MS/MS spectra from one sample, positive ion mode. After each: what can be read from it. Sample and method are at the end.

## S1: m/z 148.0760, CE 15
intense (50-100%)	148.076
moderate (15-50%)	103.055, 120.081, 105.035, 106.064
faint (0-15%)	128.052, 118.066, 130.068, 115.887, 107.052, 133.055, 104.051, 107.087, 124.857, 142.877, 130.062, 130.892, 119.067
Fragment formulas: 120.081 C8H10N+, 106.064 C7H8N+, 105.035 C7H5O+, 103.055 C8H7+. Composition C9H10NO+; not identified further. Elutes at 173 s.
Possible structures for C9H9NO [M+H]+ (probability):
  14% 3-methyl-2-oxindole, CC1C(O)=Nc2ccccc21
  4% 1,1a,2,3-tetrahydrocyclopropa[c]indol-7-one, O=C1C=CC=C2NCC3CC123
  82% not listed

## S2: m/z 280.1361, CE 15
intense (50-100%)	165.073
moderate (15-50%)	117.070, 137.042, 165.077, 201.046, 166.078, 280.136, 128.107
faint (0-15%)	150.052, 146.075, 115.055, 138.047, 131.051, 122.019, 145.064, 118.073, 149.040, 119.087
Assigned ions: 165.073 C10H13S+, 117.070 C9H9+. C15H21NO2S, seen as [M+H]+; assigned to 2-Methyl-4'-(methylthio)-2-morpholinopropiophenone, CSc1ccc(C(=O)C(C)(C)N2CCOCC2)cc1. Elutes at 318 s.
Possible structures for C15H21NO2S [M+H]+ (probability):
  97% 2-Methyl-4'-(methylthio)-2-morpholinopropiophenone, CSc1ccc(C(=O)C(C)(C)N2CCOCC2)cc1
  3% not listed

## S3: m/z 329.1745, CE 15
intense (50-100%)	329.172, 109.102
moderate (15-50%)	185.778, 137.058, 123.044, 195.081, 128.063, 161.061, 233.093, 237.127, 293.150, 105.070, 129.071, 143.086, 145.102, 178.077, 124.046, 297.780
Fragments: 195.081 C14H11O+, 123.044 C7H7O2+, 109.102 C8H13+. Composition C20H25O4+; not identified further. Elutes at 365 s.

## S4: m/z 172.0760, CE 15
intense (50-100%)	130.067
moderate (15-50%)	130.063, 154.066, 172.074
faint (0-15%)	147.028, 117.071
Fragments: 154.066 C11H8N+, 130.067 C9H8N+, 117.071 C9H9+. Ion formula probably C11H10NO+. Elutes at 231 s.
Possible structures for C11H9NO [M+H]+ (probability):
  14% O=C1CC23c4ccccc4NC2C13
  86% not listed

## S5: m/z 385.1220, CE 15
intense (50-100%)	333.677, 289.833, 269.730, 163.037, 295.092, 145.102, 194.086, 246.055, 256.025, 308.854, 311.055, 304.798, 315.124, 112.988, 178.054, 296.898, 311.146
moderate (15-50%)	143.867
No confident match or formula. Elutes at 287 s.

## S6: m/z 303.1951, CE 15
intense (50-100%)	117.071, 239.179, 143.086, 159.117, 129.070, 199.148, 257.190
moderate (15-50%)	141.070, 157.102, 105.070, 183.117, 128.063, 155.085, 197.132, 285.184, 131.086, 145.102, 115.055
Fragments: 239.179 C18H23+, 143.086 C11H11+, 117.071 C9H9+. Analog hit: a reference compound | CC=C(C)C1C(C)=CC2C(O)CCC(C)C2C1=CC=CCC(=O)O | [M+H]+ | delta -28.0313 | -C2H4. Formula C19H26O3, [M+H]+. Treat the relationship as a lead only. Elutes at 358 s.

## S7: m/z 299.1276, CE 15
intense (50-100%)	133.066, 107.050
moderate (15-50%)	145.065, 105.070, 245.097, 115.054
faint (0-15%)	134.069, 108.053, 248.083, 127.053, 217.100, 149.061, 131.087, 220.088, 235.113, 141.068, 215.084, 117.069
Fragments: 133.066 C9H9O+, 107.050 C7H7O+. Level 3: C18H18O4 | [M+H]+ | Enterolactone or isomer | O=C1OCC(Cc2cccc(O)c2)C1Cc1cccc(O)c1. Elutes at 337 s.

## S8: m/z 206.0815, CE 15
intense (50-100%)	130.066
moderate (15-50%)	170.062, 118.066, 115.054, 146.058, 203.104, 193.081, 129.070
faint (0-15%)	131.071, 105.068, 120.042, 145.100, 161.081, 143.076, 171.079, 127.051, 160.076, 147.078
Composition C11H12NO3+; not identified further. Elutes at 202 s.
Possible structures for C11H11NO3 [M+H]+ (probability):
  34% Indolelactic acid, O=C(O)C(O)Cc1c[nH]c2ccccc12
  66% not listed

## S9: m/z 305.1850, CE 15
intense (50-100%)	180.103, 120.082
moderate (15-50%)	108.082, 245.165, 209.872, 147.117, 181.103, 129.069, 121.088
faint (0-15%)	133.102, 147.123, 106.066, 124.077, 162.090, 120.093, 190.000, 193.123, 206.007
Fragments: 180.103 C10H14NO2+, 120.082 C8H10N+. C17H25N2O3+ fits the precursor and fragments; [M+H]+ of C17H24N2O3. Structure not assigned. Elutes at 298 s.

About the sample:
MS platform: Waters SYNAPT G2-S
